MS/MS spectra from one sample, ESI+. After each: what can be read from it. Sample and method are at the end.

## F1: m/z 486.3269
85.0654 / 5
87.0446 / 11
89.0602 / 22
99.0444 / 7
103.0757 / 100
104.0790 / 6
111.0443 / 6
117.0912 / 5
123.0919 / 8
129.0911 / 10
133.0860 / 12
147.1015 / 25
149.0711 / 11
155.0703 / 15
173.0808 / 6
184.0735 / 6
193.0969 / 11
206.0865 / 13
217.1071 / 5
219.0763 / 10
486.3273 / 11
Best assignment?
Likely formula C22H44O10 ([M+NH4]+, ion C22H48NO10+). Confidence 0.96. Retention 4.4 min.
Assigned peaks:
- m/z 486.3273 precursor
- m/z 217.1071 C10H17O5+
- m/z 173.0808 C8H13O4+
- m/z 147.1015 C7H15O3+
- m/z 133.0860 C6H13O3+
- m/z 129.0911 C7H13O2+
- m/z 117.0912 C6H13O2+
- m/z 111.0443 C6H7O2+
- m/z 103.0757 C5H11O2+
- m/z 99.0444 C5H7O2+
- m/z 89.0602 C4H9O2+
- m/z 87.0446 C4H7O2+
- m/z 85.0654 C5H9O+

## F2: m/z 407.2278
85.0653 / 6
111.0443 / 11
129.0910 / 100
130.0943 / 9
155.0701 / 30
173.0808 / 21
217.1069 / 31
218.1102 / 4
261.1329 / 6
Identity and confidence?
Likely formula C19H34O9 ([M+H]+, ion C19H35O9+). Confidence 0.94. Retention 4.4 min.
Assigned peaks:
- m/z 261.1329 C12H21O6+
- m/z 217.1069 C10H17O5+
- m/z 173.0808 C8H13O4+
- m/z 129.0910 C7H13O2+
- m/z 111.0443 C6H7O2+
- m/z 85.0653 C5H9O+

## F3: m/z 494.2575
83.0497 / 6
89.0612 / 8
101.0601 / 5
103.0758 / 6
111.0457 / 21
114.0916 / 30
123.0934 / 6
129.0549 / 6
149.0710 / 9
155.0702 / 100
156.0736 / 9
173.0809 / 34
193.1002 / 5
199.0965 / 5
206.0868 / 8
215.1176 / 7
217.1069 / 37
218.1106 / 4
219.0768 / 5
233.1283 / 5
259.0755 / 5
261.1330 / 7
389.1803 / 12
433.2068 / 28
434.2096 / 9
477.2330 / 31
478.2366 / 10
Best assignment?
Composition C22H40NO11+; not identified further. Confidence 0.99. Retention 4.4 min.
Assigned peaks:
- m/z 477.2330 C22H37O11+ loss of NH3
- m/z 433.2068 C20H33O10+ loss of C2H7NO
- m/z 389.1803 C18H29O9+
- m/z 261.1330 C12H21O6+
- m/z 259.0755 C18H11O2+
- m/z 217.1069 C10H17O5+
- m/z 199.0965 C10H15O4+
- m/z 173.0809 C8H13O4+
- m/z 129.0549 C6H9O3+
- m/z 103.0758 C5H11O2+
- m/z 101.0601 C5H9O2+
- m/z 83.0497 C5H7O+

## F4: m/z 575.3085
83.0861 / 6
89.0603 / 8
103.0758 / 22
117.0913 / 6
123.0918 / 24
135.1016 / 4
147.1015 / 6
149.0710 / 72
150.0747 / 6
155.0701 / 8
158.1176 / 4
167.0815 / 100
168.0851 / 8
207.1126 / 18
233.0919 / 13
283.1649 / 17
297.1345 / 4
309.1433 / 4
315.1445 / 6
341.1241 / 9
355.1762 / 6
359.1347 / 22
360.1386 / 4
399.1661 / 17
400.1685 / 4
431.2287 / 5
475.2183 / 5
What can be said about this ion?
Likely formula C29H42N4O8 ([M+H]+, ion C29H43N4O8+). Confidence 0.90. Retention 4.4 min.
Assigned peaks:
- m/z 475.2183 C23H31N4O7+
- m/z 431.2287 C22H31N4O5+
- m/z 399.1661 C20H23N4O5+
- m/z 359.1347 C17H19N4O5+
- m/z 283.1649 C14H23N2O4+
- m/z 233.0919 C12H13N2O3+
- m/z 207.1126 C11H15N2O2+
- m/z 167.0815 C8H11N2O2+
- m/z 158.1176 C8H16NO2+
- m/z 149.0710 C8H9N2O+
- m/z 147.1015 C7H15O3+
- m/z 135.1016 C6H15O3+
- m/z 123.0918 C7H11N2+
- m/z 117.0913 C6H13O2+
- m/z 103.0758 C5H11O2+
- m/z 83.0861 C6H11+

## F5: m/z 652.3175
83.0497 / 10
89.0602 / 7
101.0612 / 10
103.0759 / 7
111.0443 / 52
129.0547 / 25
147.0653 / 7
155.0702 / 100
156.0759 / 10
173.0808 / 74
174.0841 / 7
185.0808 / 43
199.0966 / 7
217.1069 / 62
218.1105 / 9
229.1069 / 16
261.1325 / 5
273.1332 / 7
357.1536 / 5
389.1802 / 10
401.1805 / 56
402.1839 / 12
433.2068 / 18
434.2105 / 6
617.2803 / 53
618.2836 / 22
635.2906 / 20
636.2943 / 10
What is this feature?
Likely formula C29H46O15 ([M+NH4]+, ion C29H50NO15+). Confidence 0.94. Retention 4.5 min.
Assigned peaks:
- m/z 635.2906 C29H47O15+ loss of NH3
- m/z 617.2803 C29H45O14+ loss of H2O + NH3
- m/z 433.2068 C20H33O10+
- m/z 401.1805 C19H29O9+
- m/z 389.1802 C18H29O9+
- m/z 357.1536 C17H25O8+
- m/z 273.1332 C13H21O6+
- m/z 229.1069 C11H17O5+
- m/z 217.1069 C10H17O5+
- m/z 199.0966 C10H15O4+
- m/z 185.0808 C9H13O4+
- m/z 173.0808 C8H13O4+
- m/z 147.0653 C6H11O4+
- m/z 129.0547 C6H9O3+
- m/z 111.0443 C6H7O2+
- m/z 103.0759 C5H11O2+
- m/z 89.0602 C4H9O2+
- m/z 83.0497 C5H7O+

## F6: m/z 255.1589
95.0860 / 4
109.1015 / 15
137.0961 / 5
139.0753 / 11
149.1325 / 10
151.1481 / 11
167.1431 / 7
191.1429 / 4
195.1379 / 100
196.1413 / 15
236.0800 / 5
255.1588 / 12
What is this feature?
Likely formula C14H22O4 ([M+H]+, ion C14H23O4+). Confidence 0.90. Retention 4.5 min.
Assigned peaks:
- m/z 255.1588 precursor
- m/z 195.1379 C12H19O2+ loss of C2H4O2
- m/z 191.1429 C13H19O+ loss of CH2O2 + H2O
- m/z 167.1431 C11H19O+ loss of C3H4O3
- m/z 151.1481 C11H19+
- m/z 149.1325 C11H17+
- m/z 139.0753 C8H11O2+
- m/z 137.0961 C9H13O+
- m/z 109.1015 C8H13+
- m/z 95.0860 C7H11+

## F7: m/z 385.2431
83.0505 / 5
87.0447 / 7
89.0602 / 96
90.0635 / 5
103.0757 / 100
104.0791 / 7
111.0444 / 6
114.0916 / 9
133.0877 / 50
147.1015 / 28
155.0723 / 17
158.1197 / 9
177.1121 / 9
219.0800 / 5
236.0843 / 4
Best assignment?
Composition C17H37O9+; not identified further. Another ion of the same compound would help confirm this. Confidence 0.95. Retention 4.6 min.
Assigned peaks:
- m/z 177.1121 C8H17O4+
- m/z 147.1015 C7H15O3+
- m/z 111.0444 C6H7O2+
- m/z 103.0757 C5H11O2+
- m/z 89.0602 C4H9O2+
- m/z 87.0447 C4H7O2+

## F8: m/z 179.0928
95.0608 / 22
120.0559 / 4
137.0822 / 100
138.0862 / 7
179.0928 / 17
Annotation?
Composition C8H11N4O+; not identified further. Confidence 1.00. Retention 4.6 min.
Assigned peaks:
- m/z 179.0928 precursor
- m/z 137.0822 C6H9N4+ loss of C2H2O
- m/z 120.0559 C6H6N3+ loss of C2H5NO
- m/z 95.0608 C5H7N2+ loss of C3H4N2O

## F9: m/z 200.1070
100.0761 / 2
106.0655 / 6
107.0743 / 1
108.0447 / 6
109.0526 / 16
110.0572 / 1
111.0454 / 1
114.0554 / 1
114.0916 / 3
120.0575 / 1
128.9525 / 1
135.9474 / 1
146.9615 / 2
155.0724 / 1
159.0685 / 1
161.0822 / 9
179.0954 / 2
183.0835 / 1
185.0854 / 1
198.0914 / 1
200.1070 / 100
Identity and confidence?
Likely formula C13H13NO ([M+H]+, ion C13H14NO+). Class: Benzene and substituted derivatives. Confidence 1.00. Retention 4.7 min.
Assigned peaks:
- m/z 200.1070 precursor
- m/z 109.0526 C6H7NO+•
- m/z 108.0447 C6H6NO+ loss of C7H8
- m/z 106.0655 C7H8N+ loss of C6H6O
- m/z 100.0761 C5H10NO+

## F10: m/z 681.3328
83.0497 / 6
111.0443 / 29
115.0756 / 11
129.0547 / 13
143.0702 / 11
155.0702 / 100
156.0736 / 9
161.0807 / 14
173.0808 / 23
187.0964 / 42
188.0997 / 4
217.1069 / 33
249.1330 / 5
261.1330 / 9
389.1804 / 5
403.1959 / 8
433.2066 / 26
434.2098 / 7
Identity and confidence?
Likely formula C31H52O16 ([M+H]+, ion C31H53O16+). Confidence 0.92. Retention 4.7 min.
Assigned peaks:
- m/z 433.2066 C20H33O10+
- m/z 403.1959 C19H31O9+
- m/z 389.1804 C18H29O9+
- m/z 261.1330 C12H21O6+
- m/z 249.1330 C11H21O6+
- m/z 217.1069 C10H17O5+
- m/z 187.0964 C9H15O4+
- m/z 173.0808 C8H13O4+
- m/z 161.0807 C7H13O4+
- m/z 143.0702 C7H11O3+
- m/z 129.0547 C6H9O3+
- m/z 115.0756 C6H11O2+
- m/z 111.0443 C6H7O2+
- m/z 83.0497 C5H7O+

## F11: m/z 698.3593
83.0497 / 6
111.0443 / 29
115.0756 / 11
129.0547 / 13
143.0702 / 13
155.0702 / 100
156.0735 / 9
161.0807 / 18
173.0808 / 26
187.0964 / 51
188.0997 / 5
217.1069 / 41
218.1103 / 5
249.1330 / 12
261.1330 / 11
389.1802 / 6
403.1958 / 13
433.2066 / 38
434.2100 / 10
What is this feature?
Likely formula C31H52O16 ([M+NH4]+, ion C31H56NO16+). Class: Carboxylic acids and derivatives. Confidence 0.92. Retention 4.7 min.
Assigned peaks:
- m/z 433.2066 C20H33O10+
- m/z 403.1958 C19H31O9+
- m/z 389.1802 C18H29O9+
- m/z 261.1330 C12H21O6+
- m/z 249.1330 C11H21O6+
- m/z 217.1069 C10H17O5+
- m/z 187.0964 C9H15O4+
- m/z 173.0808 C8H13O4+
- m/z 161.0807 C7H13O4+
- m/z 143.0702 C7H11O3+
- m/z 129.0547 C6H9O3+
- m/z 115.0756 C6H11O2+
- m/z 111.0443 C6H7O2+
- m/z 83.0497 C5H7O+

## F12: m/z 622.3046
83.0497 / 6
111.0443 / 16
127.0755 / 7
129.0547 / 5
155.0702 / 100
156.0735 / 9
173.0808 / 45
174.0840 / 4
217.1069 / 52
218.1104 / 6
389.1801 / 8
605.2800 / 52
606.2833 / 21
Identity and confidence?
Likely formula C28H44O14 ([M+NH4]+, ion C28H48NO14+). Class: Carboxylic acids and derivatives. Confidence 0.98. Retention 4.9 min.
Assigned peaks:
- m/z 605.2800 C28H45O14+ loss of NH3
- m/z 389.1801 C18H29O9+
- m/z 217.1069 C10H17O5+
- m/z 173.0808 C8H13O4+
- m/z 129.0547 C6H9O3+
- m/z 127.0755 C7H11O2+
- m/z 111.0443 C6H7O2+
- m/z 83.0497 C5H7O+

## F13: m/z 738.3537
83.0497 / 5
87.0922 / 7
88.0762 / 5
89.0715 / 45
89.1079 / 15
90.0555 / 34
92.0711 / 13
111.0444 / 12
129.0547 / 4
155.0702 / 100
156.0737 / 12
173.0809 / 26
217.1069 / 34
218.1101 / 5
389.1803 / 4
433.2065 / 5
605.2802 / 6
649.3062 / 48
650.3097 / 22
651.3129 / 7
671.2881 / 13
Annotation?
C39H45FN9O5+ fits the precursor and fragments; [M+H]+ of C39H44FN9O5. Structure not assigned. Retention 4.9 min.
Assigned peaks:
- m/z 671.2881 C38H36FN8O3+ loss of CH9NO2
- m/z 173.0809 C8H13O4+
- m/z 129.0547 C6H9O3+
- m/z 111.0444 C6H7O2+
- m/z 92.0711 C3H10NO2+
- m/z 90.0555 C3H8NO2+
- m/z 89.1079 C4H13N2+
- m/z 89.0715 C3H9N2O+
- m/z 88.0762 C4H10NO+
- m/z 87.0922 C4H11N2+
- m/z 83.0497 C5H7O+

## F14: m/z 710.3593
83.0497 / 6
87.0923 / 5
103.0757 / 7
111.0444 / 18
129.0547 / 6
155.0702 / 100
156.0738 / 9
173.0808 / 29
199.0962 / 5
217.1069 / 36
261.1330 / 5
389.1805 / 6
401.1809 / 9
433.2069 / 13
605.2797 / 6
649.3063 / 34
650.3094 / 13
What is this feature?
Likely formula C32H52O16 ([M+NH4]+, ion C32H56NO16+). Class: Carboxylic acids and derivatives. Confidence 0.95. Retention 5.1 min.
Assigned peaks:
- m/z 649.3063 C30H49O15+ loss of C2H7NO
- m/z 605.2797 C28H45O14+
- m/z 433.2069 C20H33O10+
- m/z 401.1809 C19H29O9+
- m/z 389.1805 C18H29O9+
- m/z 261.1330 C12H21O6+
- m/z 217.1069 C10H17O5+
- m/z 199.0962 C10H15O4+
- m/z 173.0808 C8H13O4+
- m/z 129.0547 C6H9O3+
- m/z 111.0444 C6H7O2+
- m/z 103.0757 C5H11O2+
- m/z 83.0497 C5H7O+

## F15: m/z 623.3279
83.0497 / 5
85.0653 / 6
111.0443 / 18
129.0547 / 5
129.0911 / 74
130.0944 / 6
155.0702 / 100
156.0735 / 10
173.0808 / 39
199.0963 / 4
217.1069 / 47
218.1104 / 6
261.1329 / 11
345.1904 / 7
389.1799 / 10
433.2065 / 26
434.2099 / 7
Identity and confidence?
Composition C29H51O14+; not identified further. Another ion of the same compound would help confirm this. Confidence 0.92. Retention 5.1 min.
Assigned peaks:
- m/z 433.2065 C20H33O10+
- m/z 389.1799 C18H29O9+
- m/z 345.1904 C17H29O7+
- m/z 261.1329 C12H21O6+
- m/z 217.1069 C10H17O5+
- m/z 199.0963 C10H15O4+
- m/z 173.0808 C8H13O4+
- m/z 129.0911 C7H13O2+
- m/z 129.0547 C6H9O3+
- m/z 111.0443 C6H7O2+
- m/z 85.0653 C5H9O+
- m/z 83.0497 C5H7O+

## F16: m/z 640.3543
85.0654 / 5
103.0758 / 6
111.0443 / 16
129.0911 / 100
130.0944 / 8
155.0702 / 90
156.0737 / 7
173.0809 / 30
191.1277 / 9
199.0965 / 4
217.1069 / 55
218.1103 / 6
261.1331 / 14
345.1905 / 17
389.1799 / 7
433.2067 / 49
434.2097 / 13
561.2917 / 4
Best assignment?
Likely formula C29H50O14 ([M+NH4]+, ion C29H54NO14+). Confidence 0.90. Retention 5.1 min.
Assigned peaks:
- m/z 561.2917 C27H45O12+ loss of C2H9NO2
- m/z 433.2067 C20H33O10+
- m/z 389.1799 C18H29O9+
- m/z 345.1905 C17H29O7+
- m/z 261.1331 C12H21O6+
- m/z 217.1069 C10H17O5+
- m/z 199.0965 C10H15O4+
- m/z 191.1277 C9H19O4+
- m/z 173.0809 C8H13O4+
- m/z 129.0911 C7H13O2+
- m/z 111.0443 C6H7O2+
- m/z 103.0758 C5H11O2+
- m/z 85.0654 C5H9O+

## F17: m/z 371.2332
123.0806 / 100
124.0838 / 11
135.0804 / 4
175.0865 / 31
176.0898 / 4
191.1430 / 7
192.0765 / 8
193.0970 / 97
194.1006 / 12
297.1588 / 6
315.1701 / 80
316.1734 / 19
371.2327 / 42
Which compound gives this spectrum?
Likely formula C22H30N2O3 ([M+H]+, ion C22H31N2O3+). Confidence 0.90. Retention 5.1 min.
Assigned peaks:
- m/z 371.2327 precursor
- m/z 315.1701 C18H23N2O3+ loss of C4H8
- m/z 193.0970 C10H13N2O2+
- m/z 191.1430 C13H19O+
- m/z 175.0865 C10H11N2O+
- m/z 135.0804 C9H11O+
- m/z 123.0806 C8H11O+

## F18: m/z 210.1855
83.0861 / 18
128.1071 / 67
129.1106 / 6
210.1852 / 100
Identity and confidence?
Composition C13H24NO+; not identified further. Confidence 1.00. Retention 5.4 min.
Assigned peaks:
- m/z 210.1852 precursor
- m/z 128.1071 C7H14NO+ loss of C6H10
- m/z 83.0861 C6H11+

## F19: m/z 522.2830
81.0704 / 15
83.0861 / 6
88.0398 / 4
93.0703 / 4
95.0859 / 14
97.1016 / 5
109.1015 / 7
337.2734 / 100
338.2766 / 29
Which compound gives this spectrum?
Composition C24H45NO9P+; not identified further. Class: Glycerophospholipids. Confidence 0.99. Retention 5.6 min.
Assigned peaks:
- m/z 337.2734 C21H37O3+
- m/z 109.1015 C8H13+
- m/z 97.1016 C7H13+
- m/z 95.0859 C7H11+
- m/z 93.0703 C7H9+
- m/z 88.0398 C3H6NO2+
- m/z 83.0861 C6H11+
- m/z 81.0704 C6H9+

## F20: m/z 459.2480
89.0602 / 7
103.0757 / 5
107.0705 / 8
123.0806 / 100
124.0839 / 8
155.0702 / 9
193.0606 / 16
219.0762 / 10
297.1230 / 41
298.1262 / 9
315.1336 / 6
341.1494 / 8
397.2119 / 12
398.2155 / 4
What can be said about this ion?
Likely formula C25H34N2O6 ([M+H]+, ion C25H35N2O6+). Confidence 0.92. Retention 5.7 min.
Assigned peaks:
- m/z 397.2119 C23H29N2O4+ loss of C2H6O2
- m/z 341.1494 C19H21N2O4+
- m/z 315.1336 C17H19N2O4+
- m/z 297.1230 C17H17N2O3+
- m/z 219.0762 C11H11N2O3+
- m/z 193.0606 C9H9N2O3+
- m/z 123.0806 C8H11O+
- m/z 107.0705 C4H11O3+
- m/z 103.0757 C5H11O2+

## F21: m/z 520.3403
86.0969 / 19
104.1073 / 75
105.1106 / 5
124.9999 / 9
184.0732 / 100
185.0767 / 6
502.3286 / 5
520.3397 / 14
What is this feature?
[M+H]+ of LPC 18:2, C26H50NO7P (rule-based lipid annotation). Double-bond position and branching are not determined. Retention 5.8 min.
Assigned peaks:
- m/z 520.3397 precursor
- m/z 502.3286 C26H49NO6P+ loss of H2O
- m/z 184.0732 C5H15NO4P+
- m/z 124.9999 C2H6O4P+
- m/z 104.1073 C5H14NO+
- m/z 86.0969 C5H12N+

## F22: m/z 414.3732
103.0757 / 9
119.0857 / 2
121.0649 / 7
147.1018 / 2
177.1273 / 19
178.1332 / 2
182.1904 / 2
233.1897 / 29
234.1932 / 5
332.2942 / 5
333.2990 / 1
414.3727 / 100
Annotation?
Likely formula C28H47NO ([M+H]+, ion C28H48NO+). Class: Benzene and substituted derivatives. Confidence 0.97. Retention 5.9 min.
Assigned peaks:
- m/z 414.3727 precursor
- m/z 332.2942 C22H38NO+ loss of C6H10
- m/z 233.1897 C16H25O+
- m/z 182.1904 C12H24N+
- m/z 177.1273 C12H17O+
- m/z 121.0649 C8H9O+
- m/z 119.0857 C9H11+
Possible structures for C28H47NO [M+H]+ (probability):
- CC(C)(C)c1cc(CCN(C2CCCCC2)C2CCCCC2)cc(C(C)(C)C)c1O (in silico), p=0.20
- not listed, p=0.80

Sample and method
Organism or sample type: Homo sapiens
Acquired on: Q Exactive
Study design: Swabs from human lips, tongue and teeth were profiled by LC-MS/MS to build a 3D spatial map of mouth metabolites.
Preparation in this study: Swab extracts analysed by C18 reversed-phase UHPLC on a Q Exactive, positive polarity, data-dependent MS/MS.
Method: C18 RP-UHPLC, Q Exactive, positive mode
Material: mouth swab
Data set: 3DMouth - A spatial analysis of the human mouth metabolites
Tags: Human, Swab, Mouth, Teeth
